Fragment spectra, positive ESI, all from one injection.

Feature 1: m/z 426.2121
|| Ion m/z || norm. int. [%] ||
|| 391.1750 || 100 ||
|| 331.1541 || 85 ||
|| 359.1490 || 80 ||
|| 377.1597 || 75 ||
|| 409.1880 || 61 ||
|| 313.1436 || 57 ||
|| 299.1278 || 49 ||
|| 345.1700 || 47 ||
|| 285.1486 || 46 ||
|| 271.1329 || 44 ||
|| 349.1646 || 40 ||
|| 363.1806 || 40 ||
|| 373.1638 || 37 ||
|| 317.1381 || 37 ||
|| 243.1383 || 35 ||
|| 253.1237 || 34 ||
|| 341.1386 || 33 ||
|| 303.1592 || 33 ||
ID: Ion C21H32NO8+, likely [M+NH4]+ of C21H28O8; structure open. RT = 7.6 min.
Fragment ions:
  391.1750: C21H27O7+ (loss of H2O + NH3)
  377.1597: C20H25O7+ (loss of CH7NO)
  373.1638: C21H25O6+ (loss of 2 H2O + NH3)
  363.1806: C20H27O6+ (loss of CH5NO2)
  359.1490: C20H23O6+ (loss of CH9NO2)
  349.1646: C19H25O6+ (loss of C2H7NO2)
  345.1700: C20H25O5+ (loss of CH7NO3)
  341.1386: C20H21O5+ (loss of CH11NO3)
  331.1541: C19H23O5+ (loss of C2H9NO3)
  317.1381: C18H21O5+
  313.1436: C19H21O4+
  303.1592: C18H23O4+
  299.1278: C18H19O4+
  285.1486: C18H21O3+
  243.1383: C16H19O2+

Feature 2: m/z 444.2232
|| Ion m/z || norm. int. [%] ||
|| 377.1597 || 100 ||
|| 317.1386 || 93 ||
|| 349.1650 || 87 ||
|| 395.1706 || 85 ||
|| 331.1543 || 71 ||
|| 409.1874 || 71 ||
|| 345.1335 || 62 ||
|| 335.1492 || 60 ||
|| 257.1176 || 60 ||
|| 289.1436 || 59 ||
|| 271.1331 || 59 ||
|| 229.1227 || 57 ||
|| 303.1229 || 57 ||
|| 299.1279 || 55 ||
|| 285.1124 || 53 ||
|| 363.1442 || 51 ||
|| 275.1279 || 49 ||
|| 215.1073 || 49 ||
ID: Ion C21H34NO9+, likely [M+NH4]+ of C21H30O9; structure open. RT = 7.7 min.
Fragment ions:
  395.1706: C20H27O8+ (loss of CH7NO)
  377.1597: C20H25O7+ (loss of CH9NO2)
  363.1442: C19H23O7+ (loss of C2H11NO2)
  349.1650: C19H25O6+ (loss of C2H9NO3)
  345.1335: C19H21O6+ (loss of C2H13NO3)
  335.1492: C18H23O6+
  331.1543: C19H23O5+
  317.1386: C18H21O5+
  299.1279: C18H19O4+
  229.1227: C15H17O2+
  215.1073: C14H15O2+

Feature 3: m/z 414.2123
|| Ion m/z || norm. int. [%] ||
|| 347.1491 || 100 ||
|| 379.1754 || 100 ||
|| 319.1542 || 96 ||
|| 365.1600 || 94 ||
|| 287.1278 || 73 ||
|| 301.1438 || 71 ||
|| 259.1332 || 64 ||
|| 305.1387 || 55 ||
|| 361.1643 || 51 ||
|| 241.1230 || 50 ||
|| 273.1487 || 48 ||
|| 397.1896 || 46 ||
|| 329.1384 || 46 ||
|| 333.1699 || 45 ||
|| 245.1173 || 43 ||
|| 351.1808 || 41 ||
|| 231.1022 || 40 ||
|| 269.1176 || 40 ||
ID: Ion C20H32NO8+, likely [M+NH4]+ of C20H28O8; structure open. RT = 7.7 min.
Fragment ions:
  379.1754: C20H27O7+ (loss of H2O + NH3)
  365.1600: C19H25O7+ (loss of CH7NO)
  361.1643: C20H25O6+ (loss of 2 H2O + NH3)
  351.1808: C19H27O6+ (loss of CH5NO2)
  347.1491: C19H23O6+ (loss of CH9NO2)
  333.1699: C19H25O5+ (loss of CH7NO3)
  329.1384: C19H21O5+ (loss of CH11NO3)
  319.1542: C18H23O5+ (loss of C2H9NO3)
  305.1387: C17H21O5+
  301.1438: C18H21O4+
  287.1278: C17H19O4+
  273.1487: C17H21O3+
  269.1176: C17H17O3+

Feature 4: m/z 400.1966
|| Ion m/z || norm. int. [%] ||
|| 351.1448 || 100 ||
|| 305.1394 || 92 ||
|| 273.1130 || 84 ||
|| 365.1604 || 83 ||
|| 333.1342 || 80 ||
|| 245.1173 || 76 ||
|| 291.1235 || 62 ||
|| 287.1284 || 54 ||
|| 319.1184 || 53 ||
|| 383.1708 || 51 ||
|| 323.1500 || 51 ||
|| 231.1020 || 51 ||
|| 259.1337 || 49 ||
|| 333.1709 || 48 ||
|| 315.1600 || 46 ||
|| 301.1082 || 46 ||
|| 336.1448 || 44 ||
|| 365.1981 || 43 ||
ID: Ion formula C19H30NO8+; adduct and structure open. RT = 7.7 min.
Fragment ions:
  383.1708: C19H27O8+ (loss of NH3)
  365.1604: C19H25O7+ (loss of H2O + NH3)
  351.1448: C18H23O7+ (loss of CH7NO)
  336.1448: C17H22NO6+ (loss of C2H8O2)
  333.1342: C18H21O6+ (loss of CH9NO2)
  323.1500: C17H23O6+ (loss of C2H7NO2)
  319.1184: C17H19O6+ (loss of C2H11NO2)
  305.1394: C17H21O5+ (loss of C2H9NO3)
  301.1082: C17H17O5+ (loss of C2H13NO3)
  291.1235: C16H19O5+
  287.1284: C17H19O4+
  273.1130: C16H17O4+
  259.1337: C16H19O3+

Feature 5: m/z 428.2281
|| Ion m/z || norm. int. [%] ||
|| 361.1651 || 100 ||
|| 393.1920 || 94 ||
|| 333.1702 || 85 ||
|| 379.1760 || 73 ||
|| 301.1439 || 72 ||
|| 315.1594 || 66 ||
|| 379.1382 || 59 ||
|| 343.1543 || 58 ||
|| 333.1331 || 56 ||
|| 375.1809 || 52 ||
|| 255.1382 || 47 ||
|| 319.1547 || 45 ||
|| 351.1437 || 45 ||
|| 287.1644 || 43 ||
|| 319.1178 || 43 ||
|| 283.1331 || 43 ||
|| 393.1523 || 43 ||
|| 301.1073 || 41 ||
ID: Ion C21H34NO8+, likely [M+NH4]+ of C21H30O8; structure open. RT = 7.7 min.
Fragment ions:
  393.1920: C21H29O7+ (loss of H2O + NH3)
  379.1760: C20H27O7+ (loss of CH7NO)
  375.1809: C21H27O6+ (loss of 2 H2O + NH3)
  361.1651: C20H25O6+ (loss of CH9NO2)
  351.1437: C18H23O7+ (loss of C3H11NO)
  343.1543: C20H23O5+ (loss of CH11NO3)
  333.1702: C19H25O5+ (loss of C2H9NO3)
  333.1331: C18H21O6+ (loss of C3H13NO2)
  319.1547: C18H23O5+
  315.1594: C19H23O4+
  301.1439: C18H21O4+
  287.1644: C18H23O3+
  283.1331: C18H19O3+

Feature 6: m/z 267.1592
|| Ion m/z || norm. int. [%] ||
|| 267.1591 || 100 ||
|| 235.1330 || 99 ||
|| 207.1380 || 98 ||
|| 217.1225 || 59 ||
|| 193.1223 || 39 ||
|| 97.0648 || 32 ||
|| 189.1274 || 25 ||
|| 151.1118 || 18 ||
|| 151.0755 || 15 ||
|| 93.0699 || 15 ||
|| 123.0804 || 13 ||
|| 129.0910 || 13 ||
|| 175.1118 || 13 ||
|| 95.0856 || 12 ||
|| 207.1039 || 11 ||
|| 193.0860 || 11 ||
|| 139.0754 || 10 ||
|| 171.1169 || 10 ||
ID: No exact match. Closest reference: Methyl jasmonate, CCC=CCC1C(=O)CCC1CC(=O)OC ([M+H]+ 225.1485), shifted by +42.0106 (+C2H2O). That gives C15H22O4 ([M+H]+). Treat the relationship as a lead only. RT = 7.7 min.
Fragment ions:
  267.1591: C15H23O4+ precursor
  235.1330: C14H19O3+ (loss of CH4O)
  217.1225: C14H17O2+ (loss of CH6O2)
  207.1380: C13H19O2+ (loss of C2H4O2)
  193.1223: C12H17O2+ (loss of C3H6O2)
  193.0860: C11H13O3+ (loss of C4H10O)
  189.1274: C13H17O+ (loss of C2H6O3)
  175.1118: C12H15O+ (loss of C3H8O3)
  151.1118: C10H15O+
  151.0755: C9H11O2+
  139.0754: C8H11O2+
  123.0804: C8H11O+
  97.0648: C6H9O+
  95.0856: C7H11+
  93.0699: C7H9+

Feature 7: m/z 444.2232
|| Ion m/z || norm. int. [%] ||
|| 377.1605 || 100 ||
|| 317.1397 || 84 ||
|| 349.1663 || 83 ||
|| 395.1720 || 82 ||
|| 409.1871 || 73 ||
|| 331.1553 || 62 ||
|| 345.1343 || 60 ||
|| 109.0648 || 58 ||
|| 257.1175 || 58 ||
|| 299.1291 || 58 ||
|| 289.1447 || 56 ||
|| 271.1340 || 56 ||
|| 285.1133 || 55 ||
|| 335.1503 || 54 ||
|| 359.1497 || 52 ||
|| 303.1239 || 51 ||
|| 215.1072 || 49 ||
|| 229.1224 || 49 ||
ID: Ion C21H34NO9+, likely [M+NH4]+ of C21H30O9; structure open. RT = 7.8 min.
Fragment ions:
  409.1871: C21H29O8+ (loss of H2O + NH3)
  377.1605: C20H25O7+ (loss of CH9NO2)
  359.1497: C20H23O6+ (loss of CH11NO3)
  345.1343: C19H21O6+ (loss of C2H13NO3)
  229.1224: C15H17O2+
  215.1072: C14H15O2+
  109.0648: C7H9O+

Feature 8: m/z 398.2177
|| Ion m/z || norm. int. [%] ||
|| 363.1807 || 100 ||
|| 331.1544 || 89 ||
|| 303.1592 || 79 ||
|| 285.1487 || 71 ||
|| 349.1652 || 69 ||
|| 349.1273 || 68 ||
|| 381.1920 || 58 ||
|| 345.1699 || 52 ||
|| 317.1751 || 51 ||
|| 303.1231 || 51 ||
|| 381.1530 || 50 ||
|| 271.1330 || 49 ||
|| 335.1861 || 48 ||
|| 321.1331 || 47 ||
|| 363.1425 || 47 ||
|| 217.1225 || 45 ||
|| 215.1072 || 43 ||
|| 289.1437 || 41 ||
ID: Ion C20H32NO7+, likely [M+NH4]+ of C20H28O7; structure open. RT = 7.8 min.
Fragment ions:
  381.1920: C20H29O7+ (loss of NH3)
  363.1807: C20H27O6+ (loss of H2O + NH3)
  349.1652: C19H25O6+ (loss of CH7NO)
  345.1699: C20H25O5+ (loss of 2 H2O + NH3)
  335.1861: C19H27O5+ (loss of CH5NO2)
  331.1544: C19H23O5+ (loss of CH9NO2)
  321.1331: C17H21O6+ (loss of C3H11NO)
  317.1751: C19H25O4+ (loss of CH7NO3)
  303.1592: C18H23O4+ (loss of C2H9NO3)
  303.1231: C17H19O5+ (loss of C3H13NO2)
  289.1437: C17H21O4+
  285.1487: C18H21O3+
  271.1330: C17H19O3+
  217.1225: C14H17O2+
  215.1072: C14H15O2+

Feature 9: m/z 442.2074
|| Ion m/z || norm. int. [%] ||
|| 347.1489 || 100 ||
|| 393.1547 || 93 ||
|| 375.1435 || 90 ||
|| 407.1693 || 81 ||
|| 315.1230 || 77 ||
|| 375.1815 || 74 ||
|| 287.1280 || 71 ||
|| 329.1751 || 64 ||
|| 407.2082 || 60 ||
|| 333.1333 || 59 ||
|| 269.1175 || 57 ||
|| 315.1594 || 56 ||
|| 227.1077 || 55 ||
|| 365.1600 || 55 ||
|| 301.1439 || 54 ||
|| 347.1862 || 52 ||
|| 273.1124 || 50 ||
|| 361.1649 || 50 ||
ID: Ion formula C21H32NO9+; adduct and structure open. RT = 7.8 min.
Fragment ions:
  407.1693: C21H27O8+ (loss of H2O + NH3)
  393.1547: C20H25O8+ (loss of CH7NO)
  375.1435: C20H23O7+ (loss of CH9NO2)
  365.1600: C19H25O7+ (loss of C2H7NO2)
  361.1649: C20H25O6+ (loss of CH7NO3)
  347.1862: C20H27O5+ (loss of CH5NO4)
  347.1489: C19H23O6+ (loss of C2H9NO3)
  333.1333: C18H21O6+
  329.1751: C20H25O4+
  315.1594: C19H23O4+
  315.1230: C18H19O5+
  301.1439: C18H21O4+
  227.1077: C15H15O2+

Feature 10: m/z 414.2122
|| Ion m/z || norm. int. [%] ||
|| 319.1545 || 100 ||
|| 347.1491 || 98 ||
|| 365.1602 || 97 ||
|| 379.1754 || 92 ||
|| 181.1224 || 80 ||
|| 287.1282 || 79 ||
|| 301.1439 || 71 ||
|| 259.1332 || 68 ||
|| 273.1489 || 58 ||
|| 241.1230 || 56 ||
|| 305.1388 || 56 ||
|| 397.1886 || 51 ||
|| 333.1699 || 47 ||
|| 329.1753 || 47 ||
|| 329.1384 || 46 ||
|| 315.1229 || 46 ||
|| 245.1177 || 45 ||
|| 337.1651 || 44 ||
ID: Ion C20H32NO8+, likely [M+NH4]+ of C20H28O8; structure open. RT = 7.8 min.
Fragment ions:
  379.1754: C20H27O7+ (loss of H2O + NH3)
  365.1602: C19H25O7+ (loss of CH7NO)
  347.1491: C19H23O6+ (loss of CH9NO2)
  337.1651: C18H25O6+ (loss of C2H7NO2)
  333.1699: C19H25O5+ (loss of CH7NO3)
  329.1384: C19H21O5+ (loss of CH11NO3)
  319.1545: C18H23O5+ (loss of C2H9NO3)
  315.1229: C18H19O5+ (loss of C2H13NO3)
  305.1388: C17H21O5+
  301.1439: C18H21O4+
  287.1282: C17H19O4+
  273.1489: C17H21O3+
  181.1224: C11H17O2+

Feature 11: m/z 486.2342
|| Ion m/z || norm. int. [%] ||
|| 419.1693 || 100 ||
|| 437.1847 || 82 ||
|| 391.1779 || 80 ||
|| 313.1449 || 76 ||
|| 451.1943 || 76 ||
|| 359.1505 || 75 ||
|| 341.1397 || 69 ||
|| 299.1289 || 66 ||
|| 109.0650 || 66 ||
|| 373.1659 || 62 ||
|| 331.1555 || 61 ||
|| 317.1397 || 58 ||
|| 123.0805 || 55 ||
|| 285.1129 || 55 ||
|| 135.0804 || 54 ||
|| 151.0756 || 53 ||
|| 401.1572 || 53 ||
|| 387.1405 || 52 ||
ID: Ion C23H36NO10+, likely [M+NH4]+ of C23H32O10; structure open. RT = 7.8 min.
Fragment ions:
  419.1693: C22H27O8+ (loss of CH9NO2)
  373.1659: C21H25O6+
  151.0756: C9H11O2+
  135.0804: C9H11O+
  123.0805: C8H11O+
  109.0650: C7H9O+

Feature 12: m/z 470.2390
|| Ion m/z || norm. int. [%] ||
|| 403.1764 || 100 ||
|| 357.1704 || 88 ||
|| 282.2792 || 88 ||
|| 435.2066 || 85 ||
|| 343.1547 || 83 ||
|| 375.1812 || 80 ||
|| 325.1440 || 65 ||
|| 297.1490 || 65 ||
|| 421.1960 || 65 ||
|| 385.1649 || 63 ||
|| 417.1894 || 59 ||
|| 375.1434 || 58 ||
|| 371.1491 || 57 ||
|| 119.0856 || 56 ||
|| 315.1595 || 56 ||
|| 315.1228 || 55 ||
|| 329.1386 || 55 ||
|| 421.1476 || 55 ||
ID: Ion C23H36NO9+, likely [M+NH4]+ of C23H32O9; structure open. RT = 7.8 min.
Fragment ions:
  403.1764: C22H27O7+ (loss of CH9NO2)
  385.1649: C22H25O6+ (loss of CH11NO3)
  375.1812: C21H27O6+ (loss of C2H9NO3)
  375.1434: C20H23O7+ (loss of C3H13NO2)
  371.1491: C21H23O6+ (loss of C2H13NO3)
  357.1704: C21H25O5+
  343.1547: C20H23O5+
  325.1440: C20H21O4+
  119.0856: C9H11+

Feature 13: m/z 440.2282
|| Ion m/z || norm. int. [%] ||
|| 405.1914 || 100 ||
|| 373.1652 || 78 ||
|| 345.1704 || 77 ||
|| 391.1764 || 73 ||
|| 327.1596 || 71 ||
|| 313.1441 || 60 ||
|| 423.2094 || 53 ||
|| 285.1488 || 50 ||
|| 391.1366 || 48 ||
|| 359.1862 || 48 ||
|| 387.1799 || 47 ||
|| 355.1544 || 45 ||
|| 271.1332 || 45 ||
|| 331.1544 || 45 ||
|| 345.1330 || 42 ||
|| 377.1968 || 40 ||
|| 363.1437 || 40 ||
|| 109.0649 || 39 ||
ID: Ion C22H34NO8+, likely [M+NH4]+ of C22H30O8; structure open. RT = 7.8 min.
Fragment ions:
  405.1914: C22H29O7+ (loss of H2O + NH3)
  391.1764: C21H27O7+ (loss of CH7NO)
  387.1799: C22H27O6+ (loss of 2 H2O + NH3)
  377.1968: C21H29O6+ (loss of CH5NO2)
  373.1652: C21H25O6+ (loss of CH9NO2)
  363.1437: C19H23O7+ (loss of C3H11NO)
  359.1862: C21H27O5+ (loss of CH7NO3)
  355.1544: C21H23O5+ (loss of CH11NO3)
  345.1704: C20H25O5+ (loss of C2H9NO3)
  345.1330: C19H21O6+ (loss of C3H13NO2)
  331.1544: C19H23O5+
  327.1596: C20H23O4+
  313.1441: C19H21O4+
  109.0649: C7H9O+

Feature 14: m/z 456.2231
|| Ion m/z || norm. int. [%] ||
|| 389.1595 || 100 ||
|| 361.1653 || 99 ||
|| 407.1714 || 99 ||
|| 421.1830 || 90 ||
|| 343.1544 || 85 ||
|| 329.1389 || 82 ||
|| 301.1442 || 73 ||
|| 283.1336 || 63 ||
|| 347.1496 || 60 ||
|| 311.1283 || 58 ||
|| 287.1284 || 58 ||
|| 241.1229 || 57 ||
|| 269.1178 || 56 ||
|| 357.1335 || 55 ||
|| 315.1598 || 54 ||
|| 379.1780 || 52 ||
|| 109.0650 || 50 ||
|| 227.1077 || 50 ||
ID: Ion formula C22H34NO9+; adduct and structure open. RT = 7.8 min.
Fragment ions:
  407.1714: C21H27O8+ (loss of CH7NO)
  389.1595: C21H25O7+ (loss of CH9NO2)
  361.1653: C20H25O6+ (loss of C2H9NO3)
  357.1335: C20H21O6+ (loss of C2H13NO3)
  347.1496: C19H23O6+
  343.1544: C20H23O5+
  329.1389: C19H21O5+
  315.1598: C19H23O4+
  311.1283: C19H19O4+
  241.1229: C16H17O2+
  227.1077: C15H15O2+
  109.0650: C7H9O+

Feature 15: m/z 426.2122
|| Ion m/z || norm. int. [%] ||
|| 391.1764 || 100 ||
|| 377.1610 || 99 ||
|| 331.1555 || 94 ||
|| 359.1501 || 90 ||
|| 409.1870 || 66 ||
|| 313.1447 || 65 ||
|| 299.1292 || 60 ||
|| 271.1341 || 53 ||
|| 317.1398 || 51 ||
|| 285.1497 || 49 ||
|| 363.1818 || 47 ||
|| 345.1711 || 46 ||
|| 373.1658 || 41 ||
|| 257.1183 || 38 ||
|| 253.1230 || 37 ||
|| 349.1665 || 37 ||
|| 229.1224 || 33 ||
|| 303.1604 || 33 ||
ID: Ion C21H32NO8+, likely [M+NH4]+ of C21H28O8; structure open. RT = 7.8 min.
Fragment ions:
  409.1870: C21H29O8+ (loss of NH3)
  391.1764: C21H27O7+ (loss of H2O + NH3)
  373.1658: C21H25O6+ (loss of 2 H2O + NH3)
  359.1501: C20H23O6+ (loss of CH9NO2)
  313.1447: C19H21O4+
  285.1497: C18H21O3+
  229.1224: C15H17O2+

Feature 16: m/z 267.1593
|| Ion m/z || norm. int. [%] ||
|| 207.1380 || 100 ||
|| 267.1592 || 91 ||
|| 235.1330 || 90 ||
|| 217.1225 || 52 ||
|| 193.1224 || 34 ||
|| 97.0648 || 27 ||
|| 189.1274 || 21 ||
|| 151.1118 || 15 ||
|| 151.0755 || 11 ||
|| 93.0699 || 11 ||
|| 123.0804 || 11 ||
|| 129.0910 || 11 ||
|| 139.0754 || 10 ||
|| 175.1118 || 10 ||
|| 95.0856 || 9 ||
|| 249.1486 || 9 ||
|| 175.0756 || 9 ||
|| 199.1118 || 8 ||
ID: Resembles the [M+H]+ spectrum of Methyl jasmonate (CCC=CCC1C(=O)CCC1CC(=O)OC, m/z 225.1485); the precursor differs by +C2H2O. Likely C15H22O4, observed as [M+H]+. The scaffold is a hypothesis. RT = 7.9 min.
Fragment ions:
  267.1592: C15H23O4+ precursor
  249.1486: C15H21O3+ (loss of H2O)
  235.1330: C14H19O3+ (loss of CH4O)
  217.1225: C14H17O2+ (loss of CH6O2)
  207.1380: C13H19O2+ (loss of C2H4O2)
  193.1224: C12H17O2+ (loss of C3H6O2)
  189.1274: C13H17O+ (loss of C2H6O3)
  175.1118: C12H15O+ (loss of C3H8O3)
  151.1118: C10H15O+
  151.0755: C9H11O2+
  139.0754: C8H11O2+
  123.0804: C8H11O+
  97.0648: C6H9O+
  95.0856: C7H11+
  93.0699: C7H9+

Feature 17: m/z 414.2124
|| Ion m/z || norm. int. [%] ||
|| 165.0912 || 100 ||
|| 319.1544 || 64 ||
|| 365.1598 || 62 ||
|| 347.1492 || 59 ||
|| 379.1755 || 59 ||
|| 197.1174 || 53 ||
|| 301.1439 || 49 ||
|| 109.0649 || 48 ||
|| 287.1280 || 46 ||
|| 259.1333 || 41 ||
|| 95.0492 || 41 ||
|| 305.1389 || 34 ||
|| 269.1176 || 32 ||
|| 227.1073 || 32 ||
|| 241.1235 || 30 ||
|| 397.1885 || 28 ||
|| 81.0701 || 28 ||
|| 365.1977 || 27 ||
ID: Ion formula C20H32NO8+; adduct and structure open. RT = 7.9 min.
Fragment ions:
  379.1755: C20H27O7+ (loss of H2O + NH3)
  365.1598: C19H25O7+ (loss of CH7NO)
  347.1492: C19H23O6+ (loss of CH9NO2)
  319.1544: C18H23O5+ (loss of C2H9NO3)
  305.1389: C17H21O5+
  301.1439: C18H21O4+
  287.1280: C17H19O4+
  269.1176: C17H17O3+
  227.1073: C15H15O2+
  197.1174: C11H17O3+
  165.0912: C10H13O2+
  109.0649: C7H9O+
  95.0492: C6H7O+
  81.0701: C6H9+

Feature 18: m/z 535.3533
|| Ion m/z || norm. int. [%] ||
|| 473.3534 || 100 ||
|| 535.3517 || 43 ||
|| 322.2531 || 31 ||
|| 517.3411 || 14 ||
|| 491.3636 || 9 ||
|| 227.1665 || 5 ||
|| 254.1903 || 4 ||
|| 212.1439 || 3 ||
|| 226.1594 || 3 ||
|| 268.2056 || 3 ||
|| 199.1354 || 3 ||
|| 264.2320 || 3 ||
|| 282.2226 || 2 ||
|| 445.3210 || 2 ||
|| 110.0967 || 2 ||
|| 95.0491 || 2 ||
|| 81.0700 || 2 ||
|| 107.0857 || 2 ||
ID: Tentative composition C33H47N2O4+. RT = 7.9 min.
Fragment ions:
  535.3517: C33H47N2O4+ precursor
  491.3636: C32H47N2O2+ (loss of CO2)
  473.3534: C32H45N2O+ (loss of CH2O3)
  322.2531: C23H32N+

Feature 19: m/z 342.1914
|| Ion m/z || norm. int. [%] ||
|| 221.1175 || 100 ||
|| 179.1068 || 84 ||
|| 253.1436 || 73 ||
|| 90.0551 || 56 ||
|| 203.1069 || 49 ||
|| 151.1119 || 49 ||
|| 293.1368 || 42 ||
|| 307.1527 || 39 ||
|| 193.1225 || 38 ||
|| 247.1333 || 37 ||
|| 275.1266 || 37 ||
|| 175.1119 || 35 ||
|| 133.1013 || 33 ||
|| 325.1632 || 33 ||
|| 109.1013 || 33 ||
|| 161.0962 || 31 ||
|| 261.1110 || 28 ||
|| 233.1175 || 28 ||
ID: Ion formula C17H28NO6+; adduct and structure open. RT = 7.9 min.
Fragment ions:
  253.1436: C14H21O4+ (loss of C3H7NO2)
  247.1333: C15H19O3+ (loss of C2H9NO3)
  233.1175: C14H17O3+
  221.1175: C13H17O3+
  193.1225: C12H17O2+
  179.1068: C11H15O2+
  175.1119: C12H15O+
  161.0962: C11H13O+
  151.1119: C10H15O+
  133.1013: C10H13+
  109.1013: C8H13+
  90.0551: C3H8NO2+

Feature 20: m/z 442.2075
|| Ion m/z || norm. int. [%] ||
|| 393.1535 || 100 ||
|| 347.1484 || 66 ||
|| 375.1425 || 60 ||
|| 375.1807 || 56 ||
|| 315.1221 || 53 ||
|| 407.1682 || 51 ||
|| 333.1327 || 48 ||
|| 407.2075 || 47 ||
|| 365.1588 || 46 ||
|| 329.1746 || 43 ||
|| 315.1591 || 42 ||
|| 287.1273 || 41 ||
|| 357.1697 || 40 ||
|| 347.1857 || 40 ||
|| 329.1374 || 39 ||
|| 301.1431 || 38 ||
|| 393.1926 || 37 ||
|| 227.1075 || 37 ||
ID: Ion C21H32NO9+, likely [M+NH4]+ of C21H28O9; structure open. RT = 7.9 min.
Fragment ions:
  393.1535: C20H25O8+ (loss of CH7NO)
  365.1588: C19H25O7+ (loss of C2H7NO2)
  347.1857: C20H27O5+ (loss of CH5NO4)
  347.1484: C19H23O6+ (loss of C2H9NO3)
  333.1327: C18H21O6+
  329.1746: C20H25O4+
  315.1591: C19H23O4+
  315.1221: C18H19O5+
  301.1431: C18H21O4+
  227.1075: C15H15O2+

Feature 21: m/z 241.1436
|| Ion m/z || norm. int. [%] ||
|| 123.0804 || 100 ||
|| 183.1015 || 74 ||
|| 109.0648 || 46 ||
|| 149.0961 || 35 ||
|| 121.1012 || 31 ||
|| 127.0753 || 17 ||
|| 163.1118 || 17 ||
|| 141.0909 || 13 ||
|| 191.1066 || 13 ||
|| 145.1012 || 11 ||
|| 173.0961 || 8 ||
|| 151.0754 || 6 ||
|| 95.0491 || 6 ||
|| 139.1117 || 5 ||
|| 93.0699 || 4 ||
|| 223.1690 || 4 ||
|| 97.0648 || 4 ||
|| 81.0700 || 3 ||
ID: Ion formula C13H21O4+; adduct and structure open. RT = 7.9 min.
Fragment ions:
  191.1066: C12H15O2+ (loss of CH6O2)
  183.1015: C10H15O3+ (loss of C3H6O)
  173.0961: C12H13O+ (loss of CH8O3)
  163.1118: C11H15O+ (loss of C2H6O3)
  151.0754: C9H11O2+ (loss of C4H10O2)
  149.0961: C10H13O+ (loss of C3H8O3)
  145.1012: C11H13+ (loss of C2H8O4)
  141.0909: C8H13O2+
  139.1117: C9H15O+
  127.0753: C7H11O2+
  123.0804: C8H11O+
  121.1012: C9H13+
  109.0648: C7H9O+
  95.0491: C6H7O+
  93.0699: C7H9+

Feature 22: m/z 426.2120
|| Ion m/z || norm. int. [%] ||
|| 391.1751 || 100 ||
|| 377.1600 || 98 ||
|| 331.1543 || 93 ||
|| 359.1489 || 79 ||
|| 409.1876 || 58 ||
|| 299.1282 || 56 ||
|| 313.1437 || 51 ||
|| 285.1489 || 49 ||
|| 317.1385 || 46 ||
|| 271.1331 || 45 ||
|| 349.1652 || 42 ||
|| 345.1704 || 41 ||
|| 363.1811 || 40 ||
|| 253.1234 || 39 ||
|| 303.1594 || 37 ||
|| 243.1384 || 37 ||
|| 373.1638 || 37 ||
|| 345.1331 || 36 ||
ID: Ion C21H32NO8+, likely [M+NH4]+ of C21H28O8; structure open. RT = 7.9 min.
Fragment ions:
  391.1751: C21H27O7+ (loss of H2O + NH3)
  377.1600: C20H25O7+ (loss of CH7NO)
  373.1638: C21H25O6+ (loss of 2 H2O + NH3)
  363.1811: C20H27O6+ (loss of CH5NO2)
  359.1489: C20H23O6+ (loss of CH9NO2)
  349.1652: C19H25O6+ (loss of C2H7NO2)
  345.1704: C20H25O5+ (loss of CH7NO3)
  345.1331: C19H21O6+ (loss of C2H11NO2)
  331.1543: C19H23O5+ (loss of C2H9NO3)
  317.1385: C18H21O5+
  313.1437: C19H21O4+
  303.1594: C18H23O4+
  299.1282: C18H19O4+
  285.1489: C18H21O3+
  243.1384: C16H19O2+

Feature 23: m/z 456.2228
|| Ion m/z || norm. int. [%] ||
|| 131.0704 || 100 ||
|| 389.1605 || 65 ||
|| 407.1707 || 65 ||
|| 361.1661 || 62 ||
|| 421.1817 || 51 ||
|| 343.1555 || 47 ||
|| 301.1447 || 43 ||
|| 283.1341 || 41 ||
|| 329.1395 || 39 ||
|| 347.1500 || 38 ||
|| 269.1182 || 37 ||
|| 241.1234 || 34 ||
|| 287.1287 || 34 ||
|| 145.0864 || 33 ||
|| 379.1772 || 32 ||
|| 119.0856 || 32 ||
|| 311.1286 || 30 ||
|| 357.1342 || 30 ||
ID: Ion C22H34NO9+, likely [M+NH4]+ of C22H30O9; structure open. RT = 8.0 min.
Fragment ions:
  407.1707: C21H27O8+ (loss of CH7NO)
  389.1605: C21H25O7+ (loss of CH9NO2)
  357.1342: C20H21O6+ (loss of C2H13NO3)
  347.1500: C19H23O6+
  329.1395: C19H21O5+
  311.1286: C19H19O4+
  241.1234: C16H17O2+
  145.0864: C7H13O3+
  131.0704: C6H11O3+
  119.0856: C9H11+

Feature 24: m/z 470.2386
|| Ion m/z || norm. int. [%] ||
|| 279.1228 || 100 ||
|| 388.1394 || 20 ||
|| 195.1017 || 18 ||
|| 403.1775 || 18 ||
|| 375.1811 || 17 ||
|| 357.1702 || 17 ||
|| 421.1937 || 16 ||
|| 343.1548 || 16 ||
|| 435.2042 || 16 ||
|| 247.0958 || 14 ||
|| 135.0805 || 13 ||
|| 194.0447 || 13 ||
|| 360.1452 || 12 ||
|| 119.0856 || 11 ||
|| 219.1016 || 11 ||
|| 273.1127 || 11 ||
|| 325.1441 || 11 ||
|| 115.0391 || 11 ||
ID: Ion C23H36NO9+, likely [M+NH4]+ of C23H32O9; structure open. RT = 8.0 min.
Fragment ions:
  375.1811: C21H27O6+ (loss of C2H9NO3)
  357.1702: C21H25O5+
  343.1548: C20H23O5+
  325.1441: C20H21O4+
  279.1228: C15H19O5+
  247.0958: C14H15O4+
  219.1016: C13H15O3+
  195.1017: C11H15O3+
  194.0447: C9H8NO4+
  135.0805: C9H11O+
  119.0856: C9H11+
  115.0391: C5H7O3+

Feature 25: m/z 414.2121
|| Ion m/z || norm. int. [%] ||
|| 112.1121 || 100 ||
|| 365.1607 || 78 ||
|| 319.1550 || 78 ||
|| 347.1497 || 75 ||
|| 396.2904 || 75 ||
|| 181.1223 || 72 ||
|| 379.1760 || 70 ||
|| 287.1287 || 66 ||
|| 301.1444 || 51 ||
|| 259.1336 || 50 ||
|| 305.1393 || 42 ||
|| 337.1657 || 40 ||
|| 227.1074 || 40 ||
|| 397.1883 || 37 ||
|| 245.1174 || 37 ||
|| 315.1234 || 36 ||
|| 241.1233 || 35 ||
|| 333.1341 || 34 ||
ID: Ion formula C20H32NO8+; adduct and structure open. RT = 8.0 min.
Fragment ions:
  379.1760: C20H27O7+ (loss of H2O + NH3)
  365.1607: C19H25O7+ (loss of CH7NO)
  347.1497: C19H23O6+ (loss of CH9NO2)
  337.1657: C18H25O6+ (loss of C2H7NO2)
  333.1341: C18H21O6+ (loss of C2H11NO2)
  319.1550: C18H23O5+ (loss of C2H9NO3)
  315.1234: C18H19O5+ (loss of C2H13NO3)
  305.1393: C17H21O5+
  301.1444: C18H21O4+
  287.1287: C17H19O4+
  227.1074: C15H15O2+
  181.1223: C11H17O2+

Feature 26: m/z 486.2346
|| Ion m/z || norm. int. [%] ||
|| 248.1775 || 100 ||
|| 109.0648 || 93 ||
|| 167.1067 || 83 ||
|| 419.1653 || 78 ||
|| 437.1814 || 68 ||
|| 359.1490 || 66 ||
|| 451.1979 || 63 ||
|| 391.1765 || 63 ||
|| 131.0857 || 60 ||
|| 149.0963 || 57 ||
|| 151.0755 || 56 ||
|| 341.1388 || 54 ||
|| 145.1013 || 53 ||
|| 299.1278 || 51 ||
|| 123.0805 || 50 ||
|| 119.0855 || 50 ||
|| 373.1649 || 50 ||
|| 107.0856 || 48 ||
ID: Ion C23H36NO10+, likely [M+NH4]+ of C23H32O10; structure open. RT = 8.0 min.
Fragment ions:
  451.1979: C23H31O9+ (loss of H2O + NH3)
  437.1814: C22H29O9+ (loss of CH7NO)
  391.1765: C21H27O7+ (loss of C2H9NO3)
  373.1649: C21H25O6+
  359.1490: C20H23O6+
  341.1388: C20H21O5+
  248.1775: C16H24O2+•
  167.1067: C10H15O2+
  151.0755: C9H11O2+
  149.0963: C10H13O+
  145.1013: C11H13+
  131.0857: C10H11+
  123.0805: C8H11O+
  119.0855: C9H11+
  109.0648: C7H9O+
  107.0856: C8H11+

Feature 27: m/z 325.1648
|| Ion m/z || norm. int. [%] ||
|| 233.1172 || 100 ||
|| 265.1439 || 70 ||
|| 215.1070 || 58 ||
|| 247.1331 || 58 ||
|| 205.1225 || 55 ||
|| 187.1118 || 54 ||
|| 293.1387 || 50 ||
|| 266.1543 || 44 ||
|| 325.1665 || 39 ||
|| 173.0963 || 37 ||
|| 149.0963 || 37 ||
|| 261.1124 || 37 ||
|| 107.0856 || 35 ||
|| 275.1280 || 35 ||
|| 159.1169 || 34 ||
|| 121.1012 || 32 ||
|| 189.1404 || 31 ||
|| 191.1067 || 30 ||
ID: Ion C17H25O6+, likely [M+H]+ of C17H24O6; structure open. RT = 8.0 min.
Fragment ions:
  325.1665: C17H25O6+ precursor
  293.1387: C16H21O5+ (loss of CH4O)
  275.1280: C16H19O4+ (loss of CH6O2)
  265.1439: C15H21O4+ (loss of C2H4O2)
  261.1124: C15H17O4+ (loss of C2H8O2)
  247.1331: C15H19O3+ (loss of C2H6O3)
  233.1172: C14H17O3+ (loss of C3H8O3)
  215.1070: C14H15O2+
  205.1225: C13H17O2+
  191.1067: C12H15O2+
  187.1118: C13H15O+
  173.0963: C12H13O+
  159.1169: C12H15+
  149.0963: C10H13O+
  121.1012: C9H13+
  107.0856: C8H11+

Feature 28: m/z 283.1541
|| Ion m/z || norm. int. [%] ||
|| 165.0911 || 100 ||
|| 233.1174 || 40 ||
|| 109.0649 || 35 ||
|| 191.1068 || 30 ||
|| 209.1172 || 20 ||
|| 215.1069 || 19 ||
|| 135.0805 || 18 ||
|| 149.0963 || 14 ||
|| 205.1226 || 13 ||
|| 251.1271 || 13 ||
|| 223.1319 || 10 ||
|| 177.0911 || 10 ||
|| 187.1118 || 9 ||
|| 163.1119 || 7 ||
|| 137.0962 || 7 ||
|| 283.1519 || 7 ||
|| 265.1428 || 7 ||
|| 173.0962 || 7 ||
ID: Ion formula C15H23O5+; adduct and structure open. RT = 8.0 min.
Fragment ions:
  283.1519: C15H23O5+ precursor
  265.1428: C15H21O4+ (loss of H2O)
  251.1271: C14H19O4+ (loss of CH4O)
  233.1174: C14H17O3+ (loss of CH6O2)
  215.1069: C14H15O2+ (loss of CH8O3)
  209.1172: C12H17O3+ (loss of C3H6O2)
  205.1226: C13H17O2+ (loss of C2H6O3)
  191.1068: C12H15O2+ (loss of C3H8O3)
  187.1118: C13H15O+ (loss of C2H8O4)
  177.0911: C11H13O2+
  173.0962: C12H13O+
  165.0911: C10H13O2+
  163.1119: C11H15O+
  149.0963: C10H13O+
  137.0962: C9H13O+
  135.0805: C9H11O+
  109.0649: C7H9O+

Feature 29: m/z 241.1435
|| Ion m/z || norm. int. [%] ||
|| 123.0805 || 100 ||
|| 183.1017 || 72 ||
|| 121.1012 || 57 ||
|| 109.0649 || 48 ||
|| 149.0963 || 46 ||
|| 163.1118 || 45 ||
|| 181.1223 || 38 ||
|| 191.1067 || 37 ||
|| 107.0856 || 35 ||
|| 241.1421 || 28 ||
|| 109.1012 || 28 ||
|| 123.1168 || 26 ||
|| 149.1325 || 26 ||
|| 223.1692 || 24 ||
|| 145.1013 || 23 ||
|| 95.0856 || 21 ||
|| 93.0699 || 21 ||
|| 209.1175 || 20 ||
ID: Ion formula C13H21O4+; adduct and structure open. RT = 8.0 min.
Fragment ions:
  241.1421: C13H21O4+ precursor
  209.1175: C12H17O3+ (loss of CH4O)
  191.1067: C12H15O2+ (loss of CH6O2)
  183.1017: C10H15O3+ (loss of C3H6O)
  181.1223: C11H17O2+ (loss of C2H4O2)
  163.1118: C11H15O+ (loss of C2H6O3)
  149.1325: C11H17+ (loss of C2H4O4)
  149.0963: C10H13O+ (loss of C3H8O3)
  145.1013: C11H13+ (loss of C2H8O4)
  123.1168: C9H15+
  123.0805: C8H11O+
  121.1012: C9H13+
  109.1012: C8H13+
  109.0649: C7H9O+
  107.0856: C8H11+
  95.0856: C7H11+
  93.0699: C7H9+

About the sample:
Acquired on: Q Exactive
Study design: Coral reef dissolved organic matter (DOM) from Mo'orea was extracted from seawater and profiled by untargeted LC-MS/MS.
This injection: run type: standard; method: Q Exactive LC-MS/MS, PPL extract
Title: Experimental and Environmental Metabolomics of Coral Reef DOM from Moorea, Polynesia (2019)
